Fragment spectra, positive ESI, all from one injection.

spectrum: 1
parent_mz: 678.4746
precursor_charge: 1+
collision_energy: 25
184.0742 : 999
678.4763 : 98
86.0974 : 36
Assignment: Ion formula C35H69NO9P+; adduct and structure open. Class: Glycerophospholipids. RT 231 s.
Peak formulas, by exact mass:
  m/z 678.4763 precursor
  m/z 184.0742 C5H15NO4P+

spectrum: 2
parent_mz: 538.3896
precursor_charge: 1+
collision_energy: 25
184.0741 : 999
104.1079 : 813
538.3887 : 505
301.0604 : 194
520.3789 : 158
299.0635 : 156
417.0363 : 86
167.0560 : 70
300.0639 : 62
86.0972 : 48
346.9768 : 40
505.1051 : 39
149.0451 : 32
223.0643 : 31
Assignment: lysophosphatidylcholine; LPC 19:0; C27H56NO7P; [M+H]+. RT 212 s.
Peak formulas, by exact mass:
  m/z 538.3887 precursor
  m/z 520.3789 C27H55NO6P+ (H2O lost)
  m/z 184.0741 C5H15NO4P+
  m/z 104.1079 C5H14NO+
  m/z 86.0972 C5H12N+

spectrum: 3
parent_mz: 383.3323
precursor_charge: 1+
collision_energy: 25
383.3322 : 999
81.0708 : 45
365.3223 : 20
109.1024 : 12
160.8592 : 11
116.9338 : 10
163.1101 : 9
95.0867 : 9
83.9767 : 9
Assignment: Ion formula C27H43O+; adduct and structure open. Class: Steroids and steroid derivatives. RT 222 s.
Peak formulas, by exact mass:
  m/z 383.3322 precursor
  m/z 365.3223 C27H41+ (H2O lost)
  m/z 109.1024 C8H13+
  m/z 95.0867 C7H11+
  m/z 81.0708 C6H9+
Candidates, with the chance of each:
  3,5-cholestadien-7-one, CC(C)CCCC(C)C1CCC2C3C(=O)C=C4C=CCCC4(C)C3CCC12C as [M+H]+ 0.30
  CC(C)CCCC(C)C1CCC2C3C(C=O)=C4C=CCCC4(C)C3CCC12C as [M+H]+ 0.14
  CC(C)CCCC(C)C1CCC2C3=CC=C4CC(O)CCC4(C)C3=CCC21C as [M+H]+ 0.08
  7-Oxocholesterol, CC(C)CCCC(C)C1CCC2C3C(=O)C=C4CC(O)CCC4(C)C3CCC12C as [M+H-H2O]+ 0.07
  something else 0.41

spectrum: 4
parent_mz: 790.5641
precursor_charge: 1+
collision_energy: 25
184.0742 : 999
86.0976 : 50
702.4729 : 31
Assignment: Ion C42H81NO10P+, likely [M+H]+ of C42H80NO10P; structure open. Class: Glycerophospholipids. RT 358 s.
Peak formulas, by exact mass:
  m/z 184.0742 C5H15NO4P+
  m/z 86.0976 C5H12N+

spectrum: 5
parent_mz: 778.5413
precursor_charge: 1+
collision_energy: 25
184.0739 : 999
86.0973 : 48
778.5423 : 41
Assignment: Ion C44H77NO8P+, likely [M+H]+ of C44H76NO8P; structure open. Class: Glycerophospholipids. RT 447 s.
Peak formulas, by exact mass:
  m/z 778.5423 precursor
  m/z 184.0739 C5H15NO4P+
  m/z 86.0973 C5H12N+

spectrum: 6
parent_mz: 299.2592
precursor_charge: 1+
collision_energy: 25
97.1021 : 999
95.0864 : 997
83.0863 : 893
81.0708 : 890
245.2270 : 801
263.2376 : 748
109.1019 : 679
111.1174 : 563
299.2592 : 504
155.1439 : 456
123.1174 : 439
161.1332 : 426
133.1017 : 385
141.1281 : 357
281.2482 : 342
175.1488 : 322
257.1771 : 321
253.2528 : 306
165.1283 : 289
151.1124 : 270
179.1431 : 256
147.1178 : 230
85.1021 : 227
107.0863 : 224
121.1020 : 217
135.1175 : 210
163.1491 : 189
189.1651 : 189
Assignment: Ion formula C18H35O3+; adduct and structure open. RT 186 s.
Peak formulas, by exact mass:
  m/z 299.2592 precursor
  m/z 163.1491 C12H19+ (C6H16O3 lost)
  m/z 161.1332 C12H17+ (C6H18O3 lost)
  m/z 155.1439 C10H19O+ (C8H16O2 lost)
  m/z 151.1124 C10H15O+ (C8H20O2 lost)
  m/z 147.1178 C11H15+ (C7H20O3 lost)
  m/z 141.1281 C9H17O+ (C9H18O2 lost)
  m/z 135.1175 C10H15+ (C8H20O3 lost)
  m/z 133.1017 C10H13+ (C8H22O3 lost)
  m/z 123.1174 C9H15+ (C9H20O3 lost)
  m/z 121.1020 C9H13+ (C9H22O3 lost)
  m/z 111.1174 C8H15+ (C10H20O3 lost)
  m/z 109.1019 C8H13+ (C10H22O3 lost)
  m/z 107.0863 C8H11+ (C10H24O3 lost)
  m/z 97.1021 C7H13+
  m/z 95.0864 C7H11+
  m/z 85.1021 C6H13+
  m/z 83.0863 C6H11+
  m/z 81.0708 C6H9+

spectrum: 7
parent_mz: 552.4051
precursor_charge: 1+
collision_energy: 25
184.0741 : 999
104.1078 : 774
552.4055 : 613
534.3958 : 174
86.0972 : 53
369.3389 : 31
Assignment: lysophosphatidylcholine; LPC 20:0; C28H58NO7P; [M+H]+. RT 258 s.
Peak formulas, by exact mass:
  m/z 552.4055 precursor
  m/z 534.3958 C28H57NO6P+ (H2O lost)
  m/z 184.0741 C5H15NO4P+
  m/z 104.1078 C5H14NO+
  m/z 86.0972 C5H12N+

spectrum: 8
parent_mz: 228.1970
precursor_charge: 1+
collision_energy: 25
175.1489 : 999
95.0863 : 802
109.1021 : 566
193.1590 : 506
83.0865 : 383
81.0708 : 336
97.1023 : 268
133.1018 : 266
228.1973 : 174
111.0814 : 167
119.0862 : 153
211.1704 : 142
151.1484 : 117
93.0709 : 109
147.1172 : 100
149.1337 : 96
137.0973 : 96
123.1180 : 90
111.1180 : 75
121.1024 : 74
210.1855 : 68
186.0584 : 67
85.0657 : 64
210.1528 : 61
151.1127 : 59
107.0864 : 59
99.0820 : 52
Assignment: Ion formula C13H26NO2+; adduct and structure open. Class: Fatty Acyls. RT 198 s.
Peak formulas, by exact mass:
  m/z 228.1973 precursor
  m/z 211.1704 C13H23O2+ (NH3 lost)
  m/z 175.1489 C13H19+ (2 H2O + NH3 lost)
  m/z 151.1484 C11H19+ (C2H7NO2 lost)
  m/z 151.1127 C10H15O+ (C3H11NO lost)
  m/z 149.1337 C11H17+ (C2H9NO2 lost)
  m/z 147.1172 C11H15+ (C2H11NO2 lost)
  m/z 133.1018 C10H13+ (C3H13NO2 lost)
  m/z 123.1180 C9H15+ (C4H11NO2 lost)
  m/z 121.1024 C9H13+ (C4H13NO2 lost)
  m/z 119.0862 C9H11+ (C4H15NO2 lost)
  m/z 111.1180 C8H15+ (C5H11NO2 lost)
  m/z 111.0814 C7H11O+ (C6H15NO lost)
  m/z 109.1021 C8H13+ (C5H13NO2 lost)
  m/z 107.0864 C8H11+ (C5H15NO2 lost)
  m/z 99.0820 C6H11O+ (C7H15NO lost)
  m/z 97.1023 C7H13+ (C6H13NO2 lost)
  m/z 95.0863 C7H11+ (C6H15NO2 lost)
  m/z 93.0709 C7H9+ (C6H17NO2 lost)
  m/z 85.0657 C5H9O+ (C8H17NO lost)
  m/z 83.0865 C6H11+ (C7H15NO2 lost)
  m/z 81.0708 C6H9+ (C7H17NO2 lost)

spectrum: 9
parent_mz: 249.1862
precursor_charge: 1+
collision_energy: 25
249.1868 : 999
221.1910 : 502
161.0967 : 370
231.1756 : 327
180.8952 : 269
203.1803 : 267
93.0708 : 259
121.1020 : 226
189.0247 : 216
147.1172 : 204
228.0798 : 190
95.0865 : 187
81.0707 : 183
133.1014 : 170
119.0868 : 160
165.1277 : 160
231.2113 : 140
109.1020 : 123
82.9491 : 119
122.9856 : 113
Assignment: Ion formula C16H25O2+; adduct and structure open. RT 169 s.
Peak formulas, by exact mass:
  m/z 249.1868 precursor
  m/z 231.1756 C16H23O+ (H2O lost)
  m/z 221.1910 C15H25O+ (CO lost)
  m/z 203.1803 C15H23+ (CH2O2 lost)
  m/z 161.0967 C11H13O+ (C5H12O lost)
  m/z 147.1172 C11H15+ (C5H10O2 lost)
  m/z 133.1014 C10H13+ (C6H12O2 lost)
  m/z 121.1020 C9H13+ (C7H12O2 lost)
  m/z 119.0868 C9H11+ (C7H14O2 lost)
  m/z 109.1020 C8H13+ (C8H12O2 lost)
  m/z 95.0865 C7H11+ (C9H14O2 lost)
  m/z 93.0708 C7H9+ (C9H16O2 lost)
  m/z 81.0707 C6H9+ (C10H16O2 lost)

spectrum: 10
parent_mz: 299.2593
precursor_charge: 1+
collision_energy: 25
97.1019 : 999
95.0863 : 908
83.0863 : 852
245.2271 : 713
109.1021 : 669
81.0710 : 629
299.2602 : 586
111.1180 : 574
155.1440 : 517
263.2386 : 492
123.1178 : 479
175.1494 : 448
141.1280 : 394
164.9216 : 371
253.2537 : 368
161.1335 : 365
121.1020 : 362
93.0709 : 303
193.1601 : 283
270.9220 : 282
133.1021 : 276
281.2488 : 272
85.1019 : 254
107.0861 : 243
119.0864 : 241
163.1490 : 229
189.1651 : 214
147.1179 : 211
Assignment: Ion formula C18H35O3+; adduct and structure open. RT 399 s.
Peak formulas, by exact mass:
  m/z 299.2602 precursor
  m/z 281.2488 C18H33O2+ (H2O lost)
  m/z 263.2386 C18H31O+ (2 H2O lost)
  m/z 253.2537 C17H33O+ (CH2O2 lost)
  m/z 163.1490 C12H19+ (C6H16O3 lost)
  m/z 161.1335 C12H17+ (C6H18O3 lost)
  m/z 155.1440 C10H19O+ (C8H16O2 lost)
  m/z 147.1179 C11H15+ (C7H20O3 lost)
  m/z 141.1280 C9H17O+ (C9H18O2 lost)
  m/z 133.1021 C10H13+ (C8H22O3 lost)
  m/z 123.1178 C9H15+ (C9H20O3 lost)
  m/z 121.1020 C9H13+ (C9H22O3 lost)
  m/z 119.0864 C9H11+ (C9H24O3 lost)
  m/z 111.1180 C8H15+ (C10H20O3 lost)
  m/z 109.1021 C8H13+ (C10H22O3 lost)
  m/z 107.0861 C8H11+ (C10H24O3 lost)
  m/z 97.1019 C7H13+
  m/z 95.0863 C7H11+
  m/z 93.0709 C7H9+
  m/z 85.1019 C6H13+
  m/z 83.0863 C6H11+
  m/z 81.0710 C6H9+

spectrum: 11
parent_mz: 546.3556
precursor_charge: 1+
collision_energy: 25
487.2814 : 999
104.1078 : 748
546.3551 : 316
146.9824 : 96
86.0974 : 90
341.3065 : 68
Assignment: [M+Na]+ of LPC 18:0, C26H54NO7P; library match, given at the level the spectrum supports. Class: lysophosphatidylcholine. RT 172 s.
Peak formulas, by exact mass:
  m/z 546.3551 precursor
  m/z 146.9824 C2H5NaO4P+
  m/z 104.1078 C5H14NO+

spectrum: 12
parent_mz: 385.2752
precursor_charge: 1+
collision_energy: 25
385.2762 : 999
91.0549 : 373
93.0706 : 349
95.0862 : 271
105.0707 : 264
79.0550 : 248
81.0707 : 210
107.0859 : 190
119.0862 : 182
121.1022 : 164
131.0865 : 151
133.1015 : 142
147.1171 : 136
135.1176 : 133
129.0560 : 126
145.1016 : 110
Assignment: Ion formula C25H37O3+; adduct and structure open. RT 355 s.
Peak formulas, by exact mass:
  m/z 385.2762 precursor
  m/z 147.1171 C11H15+
  m/z 145.1016 C11H13+
  m/z 135.1176 C10H15+
  m/z 133.1015 C10H13+
  m/z 131.0865 C10H11+
  m/z 129.0560 C6H9O3+
  m/z 121.1022 C9H13+
  m/z 119.0862 C9H11+
  m/z 107.0859 C8H11+
  m/z 105.0707 C8H9+
  m/z 95.0862 C7H11+
  m/z 93.0706 C7H9+
  m/z 91.0549 C7H7+
  m/z 81.0707 C6H9+
  m/z 79.0550 C6H7+

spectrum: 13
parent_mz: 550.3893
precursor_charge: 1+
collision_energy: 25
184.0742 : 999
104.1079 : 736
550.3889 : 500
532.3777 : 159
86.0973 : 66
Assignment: [M+H]+ of LPC 20:1, C28H56NO7P (rule-based lipid annotation). RT 183 s.
Peak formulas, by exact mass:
  m/z 550.3889 precursor
  m/z 184.0742 C5H15NO4P+
  m/z 104.1079 C5H14NO+
  m/z 86.0973 C5H12N+

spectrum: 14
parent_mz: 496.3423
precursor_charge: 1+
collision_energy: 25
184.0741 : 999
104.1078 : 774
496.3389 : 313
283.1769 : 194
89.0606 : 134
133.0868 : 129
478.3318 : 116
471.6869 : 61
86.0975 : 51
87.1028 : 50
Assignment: Fragments are those of a lysophosphatidylcholine. Mass fits LPC 16:0, C24H50NO7P, as [M+H]+. RT 332 s.
Peak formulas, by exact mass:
  m/z 496.3389 precursor
  m/z 478.3318 C24H49NO6P+ (H2O lost)
  m/z 184.0741 C5H15NO4P+
  m/z 104.1078 C5H14NO+
  m/z 86.0975 C5H12N+

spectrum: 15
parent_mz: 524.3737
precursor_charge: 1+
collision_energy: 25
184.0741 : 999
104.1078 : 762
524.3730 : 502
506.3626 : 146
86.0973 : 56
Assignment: Level 3: LPC 18:0 | C26H54NO7P | [M+H]+. RT 172 s.
Peak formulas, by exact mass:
  m/z 524.3730 precursor
  m/z 506.3626 C26H53NO6P+ (H2O lost)
  m/z 184.0741 C5H15NO4P+
  m/z 104.1078 C5H14NO+
  m/z 86.0973 C5H12N+

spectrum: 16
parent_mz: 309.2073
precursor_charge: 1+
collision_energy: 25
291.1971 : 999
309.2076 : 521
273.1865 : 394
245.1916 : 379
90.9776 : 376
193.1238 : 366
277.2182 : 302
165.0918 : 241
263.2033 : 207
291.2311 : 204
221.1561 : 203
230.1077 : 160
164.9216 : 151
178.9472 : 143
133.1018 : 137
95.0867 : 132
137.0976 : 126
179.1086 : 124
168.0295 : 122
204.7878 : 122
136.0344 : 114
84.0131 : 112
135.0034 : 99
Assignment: Ion formula C18H29O4+; adduct and structure open. RT 289 s.
Peak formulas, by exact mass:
  m/z 309.2076 precursor
  m/z 291.1971 C18H27O3+ (H2O lost)
  m/z 273.1865 C18H25O2+ (2 H2O lost)
  m/z 263.2033 C17H27O2+ (CH2O2 lost)
  m/z 245.1916 C17H25O+ (CH2O2 + H2O lost)
  m/z 221.1561 C14H21O2+ (C4H8O2 lost)
  m/z 193.1238 C12H17O2+ (C6H12O2 lost)
  m/z 179.1086 C11H15O2+ (C7H14O2 lost)
  m/z 165.0918 C10H13O2+ (C8H16O2 lost)
  m/z 137.0976 C9H13O+ (C9H16O3 lost)
  m/z 133.1018 C10H13+ (C8H16O4 lost)
  m/z 95.0867 C7H11+

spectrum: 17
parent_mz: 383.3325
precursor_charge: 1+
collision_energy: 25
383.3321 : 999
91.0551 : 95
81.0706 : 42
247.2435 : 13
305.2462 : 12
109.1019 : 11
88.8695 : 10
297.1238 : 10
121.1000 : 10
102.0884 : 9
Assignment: Ion formula C27H43O+; adduct and structure open. RT 160 s.
Peak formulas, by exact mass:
  m/z 383.3321 precursor
  m/z 247.2435 C18H31+ (C9H12O lost)
  m/z 109.1019 C8H13+
  m/z 91.0551 C7H7+
  m/z 81.0706 C6H9+
Candidates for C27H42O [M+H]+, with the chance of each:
  3,5-cholestadien-7-one, CC(C)CCCC(C)C1CCC2C3C(=O)C=C4C=CCCC4(C)C3CCC12C 0.36
  something else 0.64

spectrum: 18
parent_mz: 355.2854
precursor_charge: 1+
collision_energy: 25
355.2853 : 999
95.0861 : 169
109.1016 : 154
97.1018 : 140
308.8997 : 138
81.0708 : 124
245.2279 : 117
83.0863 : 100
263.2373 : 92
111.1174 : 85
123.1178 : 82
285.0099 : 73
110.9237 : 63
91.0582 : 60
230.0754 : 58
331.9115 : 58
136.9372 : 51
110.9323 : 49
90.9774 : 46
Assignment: Ion formula C21H39O4+; adduct and structure open. RT 344 s.
Peak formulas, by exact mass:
  m/z 355.2853 precursor
  m/z 245.2279 C18H29+ (C3H10O4 lost)
  m/z 123.1178 C9H15+
  m/z 111.1174 C8H15+
  m/z 109.1016 C8H13+
  m/z 97.1018 C7H13+
  m/z 95.0861 C7H11+
  m/z 83.0863 C6H11+
  m/z 81.0708 C6H9+

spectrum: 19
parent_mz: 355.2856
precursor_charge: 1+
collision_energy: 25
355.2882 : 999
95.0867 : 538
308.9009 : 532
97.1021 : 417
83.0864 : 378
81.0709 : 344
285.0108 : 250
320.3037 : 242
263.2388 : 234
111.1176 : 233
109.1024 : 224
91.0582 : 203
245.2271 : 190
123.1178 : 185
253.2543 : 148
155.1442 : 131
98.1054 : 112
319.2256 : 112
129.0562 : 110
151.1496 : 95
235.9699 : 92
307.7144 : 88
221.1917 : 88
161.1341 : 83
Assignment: Ion formula C21H39O4+; adduct and structure open. RT 177 s.
Peak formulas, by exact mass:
  m/z 355.2882 precursor
  m/z 263.2388 C18H31O+ (C3H8O3 lost)
  m/z 253.2543 C17H33O+ (C4H6O3 lost)
  m/z 221.1917 C15H25O+ (C6H14O3 lost)
  m/z 161.1341 C12H17+ (C9H22O4 lost)
  m/z 155.1442 C10H19O+
  m/z 151.1496 C11H19+
  m/z 129.0562 C6H9O3+
  m/z 123.1178 C9H15+
  m/z 111.1176 C8H15+
  m/z 109.1024 C8H13+
  m/z 97.1021 C7H13+
  m/z 95.0867 C7H11+
  m/z 83.0864 C6H11+
  m/z 81.0709 C6H9+

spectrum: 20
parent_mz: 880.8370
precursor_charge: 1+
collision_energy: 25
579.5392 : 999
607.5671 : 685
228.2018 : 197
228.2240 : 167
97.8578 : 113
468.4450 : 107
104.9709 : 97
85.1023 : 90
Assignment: Lipid: TG 52:0 (C55H106O6, [M+NH4]+). RT 309 s.
Peak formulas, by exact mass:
  m/z 579.5392 C37H71O4+
  m/z 468.4450 C29H58NO3+
  m/z 85.1023 C6H13+

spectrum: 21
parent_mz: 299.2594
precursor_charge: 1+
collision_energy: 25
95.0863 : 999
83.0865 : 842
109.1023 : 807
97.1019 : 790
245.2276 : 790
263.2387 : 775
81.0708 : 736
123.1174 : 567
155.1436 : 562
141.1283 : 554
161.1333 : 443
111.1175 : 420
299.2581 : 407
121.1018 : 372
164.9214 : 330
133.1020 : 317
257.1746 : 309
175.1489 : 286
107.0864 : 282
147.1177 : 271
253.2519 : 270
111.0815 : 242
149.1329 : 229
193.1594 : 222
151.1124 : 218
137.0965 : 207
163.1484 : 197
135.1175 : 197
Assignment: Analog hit: FA 18:2 | [M+H]+ | delta +18.0106 | +H2O. (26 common, 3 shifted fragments) That gives C18H35O3+. The scaffold is a hypothesis. RT 207 s.
Peak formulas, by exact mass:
  m/z 299.2581 precursor
  m/z 263.2387 C18H31O+ (2 H2O lost)
  m/z 245.2276 C18H29+ (3 H2O lost)
  m/z 161.1333 C12H17+ (C6H18O3 lost)
  m/z 155.1436 C10H19O+ (C8H16O2 lost)
  m/z 151.1124 C10H15O+ (C8H20O2 lost)
  m/z 149.1329 C11H17+ (C7H18O3 lost)
  m/z 147.1177 C11H15+ (C7H20O3 lost)
  m/z 141.1283 C9H17O+ (C9H18O2 lost)
  m/z 137.0965 C9H13O+ (C9H22O2 lost)
  m/z 135.1175 C10H15+ (C8H20O3 lost)
  m/z 133.1020 C10H13+ (C8H22O3 lost)
  m/z 123.1174 C9H15+ (C9H20O3 lost)
  m/z 121.1018 C9H13+ (C9H22O3 lost)
  m/z 111.1175 C8H15+ (C10H20O3 lost)
  m/z 111.0815 C7H11O+ (C11H24O2 lost)
  m/z 109.1023 C8H13+ (C10H22O3 lost)
  m/z 107.0864 C8H11+ (C10H24O3 lost)
  m/z 97.1019 C7H13+
  m/z 95.0863 C7H11+
  m/z 83.0865 C6H11+
  m/z 81.0708 C6H9+

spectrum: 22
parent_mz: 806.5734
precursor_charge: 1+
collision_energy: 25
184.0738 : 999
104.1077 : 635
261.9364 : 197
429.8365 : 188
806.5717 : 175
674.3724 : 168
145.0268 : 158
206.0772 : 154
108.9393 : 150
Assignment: [M+H]+ of PC 38:6, C46H80NO8P (rule-based lipid annotation). Only the total of carbons and double bonds is known. RT 178 s.
Peak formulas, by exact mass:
  m/z 806.5717 precursor
  m/z 184.0738 C9H12O4+•
  m/z 145.0268 C2H10O5P+
  m/z 104.1077 C5H14NO+

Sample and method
Source: Mus musculus
MS platform: Thermo Q Exactive Plus Orbitrap
This injection: method: positive mode, reversed phase C18; time: 16 weeks; genotype: wild type; treatment: normal diet; material: liver; chromatography: Reversed phase; ACQUITY UPLC CSH C18 (100 x 2.1mm,1.7um)
Data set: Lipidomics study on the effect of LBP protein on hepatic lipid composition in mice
